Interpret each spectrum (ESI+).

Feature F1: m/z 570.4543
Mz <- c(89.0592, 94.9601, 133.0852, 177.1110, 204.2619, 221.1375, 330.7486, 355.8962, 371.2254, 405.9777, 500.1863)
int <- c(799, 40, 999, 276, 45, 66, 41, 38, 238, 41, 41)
ion <- c("C4H9O2+", NA, "C6H13O3+", "C8H17O4+", NA, "C10H21O5+", NA, NA, "C16H35O9+", NA, NA)
-> Likely formula C29H60O9 ([M+NH4]+, ion C29H64NO9+). Class: Organooxygen compounds. (p = 0.94). It comes off at 6.7 min. CE 27.
Chance of each structure for C29H60O9 [M+NH4]+: CCCCCCCCCCCC(C)OCCOCCOCCOCCOCCOCCOCCOCCO: 26% | CCCCCCCCCCCCCOCCOCCOCCOCCOCCOCCOCCOCCO: 14% | CCCCCCCCCCC(CC)OCCOCCOCCOCCOCCOCCOCCOCCO (in silico): 4% | CCCCCCC(CCCCCC)OCCOCCOCCOCCOCCOCCOCCOCCO (in silico): 3% | other: 53%

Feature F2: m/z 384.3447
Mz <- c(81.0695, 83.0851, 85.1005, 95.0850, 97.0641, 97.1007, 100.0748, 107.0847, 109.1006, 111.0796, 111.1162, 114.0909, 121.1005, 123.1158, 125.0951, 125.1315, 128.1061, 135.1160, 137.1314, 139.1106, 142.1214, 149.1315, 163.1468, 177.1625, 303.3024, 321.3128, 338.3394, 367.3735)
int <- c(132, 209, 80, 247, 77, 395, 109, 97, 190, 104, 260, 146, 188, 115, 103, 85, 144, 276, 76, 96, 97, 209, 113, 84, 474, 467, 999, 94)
ion <- c("C6H9+", "C6H11+", "C6H13+", "C7H11+", "C6H9O+", "C7H13+", "C5H10NO+", "C8H11+", "C8H13+", "C7H11O+", "C8H15+", "C6H12NO+", "C9H13+", "C9H15+", "C8H13O+", "C9H17+", "C7H14NO+", "C10H15+", "C10H17+", "C9H15O+", "C8H16NO+", "C11H17+", "C12H19+", "C13H21+", "C22H39+ (loss of CH7NO3)", "C22H41O+ (loss of CH5NO2)", "C22H44NO+ (loss of CH2O2)", NA)
-> Likely formula C23H45NO3 ([M+H]+, ion C23H46NO3+). (p = 0.93). It comes off at 6.6 min. CE 27.
Chance of each structure for C23H45NO3 [M+H]+: 23-amino-23-oxotricosanoic acid, NC(=O)CCCCCCCCCCCCCCCCCCCCCC(=O)O: 13% | other: 87%

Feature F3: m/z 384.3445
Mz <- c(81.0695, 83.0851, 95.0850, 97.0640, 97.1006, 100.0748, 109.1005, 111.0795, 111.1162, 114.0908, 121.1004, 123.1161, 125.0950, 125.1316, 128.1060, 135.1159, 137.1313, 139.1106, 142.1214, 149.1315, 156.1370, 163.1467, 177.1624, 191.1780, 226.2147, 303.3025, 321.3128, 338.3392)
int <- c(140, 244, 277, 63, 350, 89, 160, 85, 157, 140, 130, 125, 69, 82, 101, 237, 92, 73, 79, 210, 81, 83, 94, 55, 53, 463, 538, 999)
ion <- c("C6H9+", "C6H11+", "C7H11+", "C6H9O+", "C7H13+", "C5H10NO+", "C8H13+", "C7H11O+", "C8H15+", "C6H12NO+", "C9H13+", "C9H15+", "C8H13O+", "C9H17+", "C7H14NO+", "C10H15+", "C10H17+", "C9H15O+", "C8H16NO+", "C11H17+", "C9H18NO+", "C12H19+", "C13H21+", "C14H23+", "C14H28NO+", "C22H39+ (loss of CH7NO3)", "C22H41O+ (loss of CH5NO2)", "C22H44NO+ (loss of CH2O2)")
-> Likely formula C23H45NO3 ([M+H]+, ion C23H46NO3+). (p = 0.93). It comes off at 6.4 min. CE 27.
Chance of each structure for C23H45NO3 [M+H]+: 23-amino-23-oxotricosanoic acid, NC(=O)CCCCCCCCCCCCCCCCCCCCCC(=O)O: 13% | other: 87%

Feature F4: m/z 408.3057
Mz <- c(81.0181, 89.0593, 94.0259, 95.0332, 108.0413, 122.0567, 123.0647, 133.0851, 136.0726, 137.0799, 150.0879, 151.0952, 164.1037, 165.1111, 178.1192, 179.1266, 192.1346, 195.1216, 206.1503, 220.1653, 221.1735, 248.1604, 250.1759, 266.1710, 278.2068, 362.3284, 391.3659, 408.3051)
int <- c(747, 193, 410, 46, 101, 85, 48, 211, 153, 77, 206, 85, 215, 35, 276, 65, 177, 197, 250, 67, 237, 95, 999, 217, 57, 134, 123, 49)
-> No annotation. It comes off at 6.4 min. CE 27.

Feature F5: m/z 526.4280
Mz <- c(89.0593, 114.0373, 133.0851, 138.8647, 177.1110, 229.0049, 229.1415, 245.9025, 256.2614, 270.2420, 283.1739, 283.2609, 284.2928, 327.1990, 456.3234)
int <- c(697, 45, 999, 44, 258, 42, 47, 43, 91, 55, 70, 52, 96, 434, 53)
ion <- c(NA, NA, NA, NA, NA, NA, "C12H21O4+", NA, "C16H34NO+", "C16H32NO2+", "C12H27O7+", "C18H35O2+", "C18H38NO+", "C14H31O8+", NA)
-> Likely formula C27H56O8 ([M+NH4]+, ion C27H60NO8+). Class: Organooxygen compounds. (p = 0.96). It comes off at 6.5 min. CE 27.
Chance of each structure for C27H56O8 [M+NH4]+: CCCCCCCCCCCCCOCCOCCOCCOCCOCCOCCOCCO: 19% | CCCCCCCCCCCC(C)OCCOCCOCCOCCOCCOCCOCCO (in silico): 10% | other: 71%

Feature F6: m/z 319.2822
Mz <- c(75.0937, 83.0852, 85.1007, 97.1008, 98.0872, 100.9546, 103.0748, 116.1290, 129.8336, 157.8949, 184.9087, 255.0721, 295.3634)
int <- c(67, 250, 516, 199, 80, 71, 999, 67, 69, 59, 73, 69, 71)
ion <- c(NA, "C6H11+", "C6H13+", "C7H13+", NA, NA, "C5H11O2+", NA, NA, NA, NA, NA, NA)
-> Likely formula C18H38O4 ([M+H]+, ion C18H39O4+). Class: Organooxygen compounds. (p = 0.93). It comes off at 6.7 min. CE 27.
Chance of each structure for C18H38O4 [M+H]+: 1-[2-[2-(2-methoxyethoxy)ethoxy]ethoxy]undecane, CCCCCCCCCCCOCCOCCOCCOC: 11% | other: 89%

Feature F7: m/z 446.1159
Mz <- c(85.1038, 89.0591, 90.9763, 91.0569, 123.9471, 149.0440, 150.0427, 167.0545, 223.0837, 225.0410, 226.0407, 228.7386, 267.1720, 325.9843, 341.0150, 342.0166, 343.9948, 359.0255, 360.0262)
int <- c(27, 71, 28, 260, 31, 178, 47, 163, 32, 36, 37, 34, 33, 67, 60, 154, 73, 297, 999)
ion <- c(NA, NA, NA, "C4H11S+", NA, "C5H9O5+", "C5H9KN3+", NA, NA, NA, NA, NA, NA, NA, NA, "C15H13KNO4S+", "C14H11KNO5S+", NA, "C15H15KNO5S+ (loss of C4H10N2)")
-> Formula C19H25N3O5S ([M+K]+), rings plus double bonds: 9. No structure assigned. It comes off at 6.5 min. CE 27.

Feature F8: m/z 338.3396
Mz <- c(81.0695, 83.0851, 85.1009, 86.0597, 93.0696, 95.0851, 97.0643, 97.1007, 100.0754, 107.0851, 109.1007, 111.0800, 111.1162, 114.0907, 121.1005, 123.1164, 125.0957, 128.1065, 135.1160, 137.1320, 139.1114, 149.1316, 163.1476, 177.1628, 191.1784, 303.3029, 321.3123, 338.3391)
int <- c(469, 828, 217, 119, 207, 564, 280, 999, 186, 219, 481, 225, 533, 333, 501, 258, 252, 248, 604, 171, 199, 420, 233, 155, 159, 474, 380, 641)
ion <- c("C6H9+", "C6H11+", "C6H13+", "C4H8NO+", "C7H9+", "C7H11+", "C6H9O+", "C7H13+", "C5H10NO+", "C8H11+", "C8H13+", "C7H11O+", "C8H15+", "C6H12NO+", "C9H13+", "C9H15+", "C8H13O+", "C7H14NO+", "C10H15+", "C10H17+", "C9H15O+", "C11H17+", "C12H19+", "C13H21+", NA, "C22H39+ (loss of H2O + NH3)", "C22H41O+ (loss of NH3)", "C22H44NO+ precursor")
-> Ion formula C22H44NO+; adduct and structure open. Class: Fatty Acyls. Possibly formed in the source. (p = 1.00). It comes off at 6.5 min. CE 27.

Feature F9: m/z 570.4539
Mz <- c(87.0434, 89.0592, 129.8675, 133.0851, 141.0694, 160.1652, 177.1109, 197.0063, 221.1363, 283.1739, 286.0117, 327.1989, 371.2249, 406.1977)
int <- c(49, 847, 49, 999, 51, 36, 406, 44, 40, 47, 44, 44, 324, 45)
ion <- c("C4H7O2+", "C4H9O2+", NA, "C6H13O3+", "C11H9+", NA, "C8H17O4+", NA, "C10H21O5+", "C12H27O7+", NA, "C14H31O8+", "C16H35O9+", NA)
-> Likely formula C29H60O9 ([M+NH4]+, ion C29H64NO9+). Class: Organooxygen compounds. (p = 0.95). It comes off at 6.4 min. CE 27.
Chance of each structure for C29H60O9 [M+NH4]+: CCCCCCCCCCCC(C)OCCOCCOCCOCCOCCOCCOCCOCCO: 26% | CCCCCCCCCCCCCOCCOCCOCCOCCOCCOCCOCCOCCO: 14% | CCCCCCCCCCC(CC)OCCOCCOCCOCCOCCOCCOCCOCCO (in silico): 4% | CCCCCCC(CCCCCC)OCCOCCOCCOCCOCCOCCOCCOCCO (in silico): 3% | other: 53%

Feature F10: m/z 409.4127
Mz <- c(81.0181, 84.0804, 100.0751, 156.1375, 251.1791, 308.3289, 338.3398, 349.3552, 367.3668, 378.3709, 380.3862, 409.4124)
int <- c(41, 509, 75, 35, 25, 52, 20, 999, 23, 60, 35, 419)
ion <- c(NA, "C5H10N+", "C5H10NO+", NA, NA, "C21H42N+", NA, "C23H45N2+ (loss of C3H8O)", NA, "C25H48NO+ (loss of CH5N)", NA, "C26H53N2O+ precursor")
-> Ion formula C26H53N2O+; adduct and structure open. (p = 0.95). It comes off at 6.5 min. CE 27.

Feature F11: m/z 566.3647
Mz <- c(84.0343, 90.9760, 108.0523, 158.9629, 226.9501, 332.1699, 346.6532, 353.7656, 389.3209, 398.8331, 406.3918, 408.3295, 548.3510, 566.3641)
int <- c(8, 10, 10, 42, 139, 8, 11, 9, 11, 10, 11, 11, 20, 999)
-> Not annotated. It comes off at 6.6 min. CE 27.

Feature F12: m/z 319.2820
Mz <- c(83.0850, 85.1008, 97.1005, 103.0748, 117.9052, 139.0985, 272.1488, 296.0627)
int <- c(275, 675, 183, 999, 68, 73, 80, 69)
ion <- c("C6H11+", "C6H13+", "C7H13+", "C5H11O2+", NA, NA, NA, NA)
-> Likely formula C18H38O4 ([M+H]+, ion C18H39O4+). Class: Organooxygen compounds. (p = 0.95). It comes off at 6.6 min. CE 27.
Chance of each structure for C18H38O4 [M+H]+: 1-[2-[2-(2-methoxyethoxy)ethoxy]ethoxy]undecane, CCCCCCCCCCCOCCOCCOCCOC: 11% | other: 89%

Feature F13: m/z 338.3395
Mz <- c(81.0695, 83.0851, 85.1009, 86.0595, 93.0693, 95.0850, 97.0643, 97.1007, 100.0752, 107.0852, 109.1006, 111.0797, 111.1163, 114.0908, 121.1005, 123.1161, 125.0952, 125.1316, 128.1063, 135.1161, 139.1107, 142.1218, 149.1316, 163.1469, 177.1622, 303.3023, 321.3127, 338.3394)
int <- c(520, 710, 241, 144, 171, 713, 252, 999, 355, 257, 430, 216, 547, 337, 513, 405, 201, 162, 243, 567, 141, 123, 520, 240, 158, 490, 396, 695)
ion <- c("C6H9+", "C6H11+", "C6H13+", "C4H8NO+", "C7H9+", "C7H11+", "C6H9O+", "C7H13+", "C5H10NO+", "C8H11+", "C8H13+", "C7H11O+", "C8H15+", "C6H12NO+", "C9H13+", "C9H15+", "C8H13O+", "C9H17+", "C7H14NO+", "C10H15+", "C9H15O+", "C8H16NO+", "C11H17+", "C12H19+", "C13H21+", "C22H39+ (loss of H2O + NH3)", "C22H41O+ (loss of NH3)", "C22H44NO+ precursor")
-> Ion formula C22H44NO+; adduct and structure open. Class: Fatty Acyls. Possibly formed in the source. (p = 1.00). It comes off at 6.6 min. CE 27.

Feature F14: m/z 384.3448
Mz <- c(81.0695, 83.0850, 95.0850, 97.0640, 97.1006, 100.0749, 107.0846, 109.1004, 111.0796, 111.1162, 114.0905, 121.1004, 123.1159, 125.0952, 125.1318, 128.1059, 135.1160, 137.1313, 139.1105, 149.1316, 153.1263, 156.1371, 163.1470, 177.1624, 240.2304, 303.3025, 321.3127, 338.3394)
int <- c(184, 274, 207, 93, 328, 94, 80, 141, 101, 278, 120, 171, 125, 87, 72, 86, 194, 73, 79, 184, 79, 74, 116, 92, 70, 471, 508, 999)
ion <- c("C6H9+", "C6H11+", "C7H11+", "C6H9O+", "C7H13+", "C5H10NO+", "C8H11+", "C8H13+", "C7H11O+", "C8H15+", "C6H12NO+", "C9H13+", "C9H15+", "C8H13O+", "C9H17+", "C7H14NO+", "C10H15+", "C10H17+", "C9H15O+", "C11H17+", "C10H17O+", "C9H18NO+", "C12H19+", "C13H21+", "C15H30NO+", "C22H39+ (loss of CH7NO3)", "C22H41O+ (loss of CH5NO2)", "C22H44NO+ (loss of CH2O2)")
-> Likely formula C23H45NO3 ([M+H]+, ion C23H46NO3+). (p = 0.93). It comes off at 6.5 min. CE 27.
Chance of each structure for C23H45NO3 [M+H]+: 23-amino-23-oxotricosanoic acid, NC(=O)CCCCCCCCCCCCCCCCCCCCCC(=O)O: 13% | other: 87%

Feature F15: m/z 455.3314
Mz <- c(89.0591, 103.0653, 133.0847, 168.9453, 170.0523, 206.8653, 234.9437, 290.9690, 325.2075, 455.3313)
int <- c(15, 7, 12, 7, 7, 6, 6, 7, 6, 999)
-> No annotation. It comes off at 6.5 min. CE 27.

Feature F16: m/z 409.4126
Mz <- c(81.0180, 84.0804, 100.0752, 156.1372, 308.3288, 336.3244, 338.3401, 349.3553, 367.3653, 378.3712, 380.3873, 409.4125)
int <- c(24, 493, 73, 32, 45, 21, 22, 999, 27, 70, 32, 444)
ion <- c(NA, "C5H10N+", "C5H10NO+", NA, "C21H42N+", NA, NA, "C23H45N2+ (loss of C3H8O)", NA, "C25H48NO+ (loss of CH5N)", NA, "C26H53N2O+ precursor")
-> Ion formula C26H53N2O+; adduct and structure open. (p = 0.95). It comes off at 6.6 min. CE 27.

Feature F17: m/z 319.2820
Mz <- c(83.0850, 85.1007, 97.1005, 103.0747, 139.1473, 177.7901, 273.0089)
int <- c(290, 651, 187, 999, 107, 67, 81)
ion <- c("C6H11+", "C6H13+", "C7H13+", "C5H11O2+", "C10H19+", NA, NA)
-> Likely formula C18H38O4 ([M+H]+, ion C18H39O4+). Class: Organooxygen compounds. (p = 0.95). It comes off at 6.5 min. CE 27.
Chance of each structure for C18H38O4 [M+H]+: 1-[2-[2-(2-methoxyethoxy)ethoxy]ethoxy]undecane, CCCCCCCCCCCOCCOCCOCCOC: 11% | other: 89%

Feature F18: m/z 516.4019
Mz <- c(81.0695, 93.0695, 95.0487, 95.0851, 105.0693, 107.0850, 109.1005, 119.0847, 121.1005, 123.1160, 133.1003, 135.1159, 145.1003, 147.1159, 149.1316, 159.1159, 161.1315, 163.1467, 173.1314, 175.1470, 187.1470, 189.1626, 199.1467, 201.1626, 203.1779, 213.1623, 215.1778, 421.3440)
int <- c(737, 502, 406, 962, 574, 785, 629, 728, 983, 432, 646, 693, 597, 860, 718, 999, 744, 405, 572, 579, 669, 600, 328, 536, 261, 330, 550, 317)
ion <- c("C6H9+", "C7H9+", "C6H7O+", "C7H11+", "C8H9+", "C8H11+", "C8H13+", "C9H11+", "C9H13+", "C9H15+", "C10H13+", "C10H15+", "C11H13+", "C11H15+", "C11H17+", "C12H15+", "C12H17+", "C12H19+", "C13H17+", "C13H19+", "C14H19+", "C14H21+", "C15H19+", "C15H21+", "C15H23+", "C16H21+", "C16H23+", "C30H45O+ (loss of C2H9NO3)")
-> Likely formula C32H50O4 ([M+NH4]+, ion C32H54NO4+). (p = 0.92). It comes off at 6.5 min. CE 27.

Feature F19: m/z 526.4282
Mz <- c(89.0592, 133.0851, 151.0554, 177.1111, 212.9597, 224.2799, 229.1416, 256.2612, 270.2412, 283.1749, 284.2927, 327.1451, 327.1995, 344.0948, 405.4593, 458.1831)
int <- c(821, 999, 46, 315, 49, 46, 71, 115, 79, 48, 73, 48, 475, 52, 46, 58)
ion <- c(NA, NA, NA, NA, NA, NA, "C12H21O4+", "C16H34NO+", "C16H32NO2+", "C12H27O7+", "C18H38NO+", NA, "C14H31O8+", NA, NA, NA)
-> Likely formula C27H56O8 ([M+NH4]+, ion C27H60NO8+). Class: Organooxygen compounds. (p = 0.96). It comes off at 6.6 min. CE 27.
Chance of each structure for C27H56O8 [M+NH4]+: CCCCCCCCCCCCCOCCOCCOCCOCCOCCOCCOCCO: 19% | CCCCCCCCCCCC(C)OCCOCCOCCOCCOCCOCCOCCO (in silico): 10% | other: 71%

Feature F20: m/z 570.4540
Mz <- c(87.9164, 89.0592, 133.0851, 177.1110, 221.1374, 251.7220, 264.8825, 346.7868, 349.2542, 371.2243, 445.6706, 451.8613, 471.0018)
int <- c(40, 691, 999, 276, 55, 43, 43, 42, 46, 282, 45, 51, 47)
ion <- c(NA, "C4H9O2+", "C6H13O3+", "C8H17O4+", "C10H21O5+", NA, NA, NA, NA, "C16H35O9+", NA, NA, NA)
-> Likely formula C29H60O9 ([M+NH4]+, ion C29H64NO9+). Class: Organooxygen compounds. (p = 0.94). It comes off at 6.5 min. CE 27.
Chance of each structure for C29H60O9 [M+NH4]+: CCCCCCCCCCCC(C)OCCOCCOCCOCCOCCOCCOCCOCCO: 26% | CCCCCCCCCCCCCOCCOCCOCCOCCOCCOCCOCCOCCO: 14% | CCCCCCCCCCC(CC)OCCOCCOCCOCCOCCOCCOCCOCCO (in silico): 4% | CCCCCCC(CCCCCC)OCCOCCOCCOCCOCCOCCOCCOCCO (in silico): 3% | other: 53%

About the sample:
Source: Helicoverpa armigera
Acquired on: Thermo Fusion Tribrid Orbitrap
Material: whole larvae
Time: mid response (12-24 h)
Method: positive mode
Treatment: artificial diet (control)
Medium: artificial diet
This injection: sample source: Mid
Dataset: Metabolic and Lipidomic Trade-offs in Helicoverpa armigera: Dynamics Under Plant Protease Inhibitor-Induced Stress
